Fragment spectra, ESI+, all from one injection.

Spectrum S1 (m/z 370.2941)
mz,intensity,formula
88.0393,24,C3H6NO2+
91.0591,12,
95.0861,6,C7H11+
98.1071,6,
106.0498,97,C3H8NO3+
107.0477,6,
143.1130,7,
157.0768,7,
265.2535,18,C18H33O+
329.1980,6,
351.2479,10,
352.2852,10,C21H38NO3+
353.2852,8,
370.2943,100,C21H40NO4+ precursor
Best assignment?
Ion formula C21H40NO4+; adduct and structure open. Estimated probability 1.00. Retention time: 6.1 min.

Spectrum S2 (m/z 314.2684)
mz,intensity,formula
76.0393,81,C2H6NO2+
85.0993,3,
95.0840,8,
109.1017,6,C8H13+
123.1177,4,C9H15+
137.1311,3,
161.1316,3,
221.2264,7,C16H29+
239.2362,50,C16H31O+
240.2388,7,
297.2596,3,
312.2603,6,
312.3583,5,
314.2689,100,C18H36NO3+ precursor
Best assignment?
[M+H]+ of C18H35NO3: N-palmitoylglycine, CCCCCCCCCCCCCCCC(=O)NCC(=O)O, or an isomer much like it. Likely class: Carboxylic acids and derivatives. Estimated probability 0.97. Retention time: 6.8 min.
Structure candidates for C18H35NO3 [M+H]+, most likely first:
  N-palmitoylglycine, CCCCCCCCCCCCCCCC(=O)NCC(=O)O 97%
  none of these 3%

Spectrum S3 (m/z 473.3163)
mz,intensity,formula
123.1182,6,
228.1851,5,
249.0659,61,C13H14O3P+
250.0704,7,
305.1304,61,C17H22O3P+
306.1313,7,
325.2182,5,
361.1928,100,C21H30O3P+
362.1919,23,
417.2525,44,C25H38O3P+
418.2526,14,
453.3682,5,
471.3362,8,
473.3172,87,C29H46O3P+ precursor
Best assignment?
C29H46O3P+; most likely C29H45O3P as [M+H]+. No structure assigned. Estimated probability 0.91. Retention time: 8.5 min.
Structure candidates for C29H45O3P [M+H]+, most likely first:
  CC(C)(C)c1ccc(OP(C)(=O)Oc2ccc(C(C)(C)C)cc2C(C)(C)C)c(C(C)(C)C)c1 25%
  bis(2,4-ditert-butylphenyl) methyl phosphite, COP(Oc1ccc(C(C)(C)C)cc1C(C)(C)C)Oc1ccc(C(C)(C)C)cc1C(C)(C)C 14%
  Cc1cc(C(C)(C)C)c(OP(O)Oc2ccc(C(C)(C)C)cc2C(C)(C)C)c(C(C)(C)C)c1 11%
  none of these 50%

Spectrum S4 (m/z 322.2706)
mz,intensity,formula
137.0940,1,C7H14NaO+
137.1333,2,C10H17+
151.1094,2,C8H16NaO+
155.1439,4,C10H19O+
167.1412,1,C9H20NaO+
171.1038,2,
180.1794,1,
183.1351,2,C9H20NaO2+
275.2017,3,
287.2395,3,
303.2339,1,
305.2476,5,C18H34NaO2+
306.2552,2,
322.2698,100,C18H37NNaO2+ precursor
Identity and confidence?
Ion formula C18H37NNaO2+; adduct and structure open. This ion alone may not settle the call. Estimated probability 0.97. Retention time: 6.8 min.

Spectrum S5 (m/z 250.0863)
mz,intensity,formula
121.1029,5,
129.0334,4,C9H5O+
139.1154,4,
147.0414,7,
176.1527,4,
177.0681,6,
178.0785,5,
203.0715,14,
204.0812,28,C15H10N+
206.0970,5,C15H12N+
231.2102,10,
232.0748,91,C16H10NO+
233.0776,24,
250.0853,100,C16H12NO2+ precursor
What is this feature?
C16H12NO2+; most likely C16H11NO2 as [M+H]+. No structure assigned. Estimated probability 0.94. Retention time: 7.3 min.

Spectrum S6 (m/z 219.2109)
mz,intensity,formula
83.0846,5,C6H11+
93.0670,6,
95.0871,4,
107.0851,20,C8H11+
109.1000,6,C8H13+
121.1014,18,C9H13+
135.1202,3,
138.1356,4,
149.1310,8,
151.1449,4,
163.1440,6,
177.1642,7,C13H21+
215.9257,1,
219.2105,100,C16H27+ precursor
What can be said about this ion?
Ion formula C16H27+; adduct and structure open. Estimated probability 0.97. Retention time: 7.2 min.

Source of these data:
Source: Homo sapiens
Mass spectrometer: maXis
Preparation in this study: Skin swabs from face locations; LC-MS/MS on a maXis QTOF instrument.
Time: day 14, 4 hours after use
Material: facial skin swab
Treatment: Colgate facial cleanser
Study: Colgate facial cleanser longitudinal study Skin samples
Keywords: Facial cleanser, skin, temporal
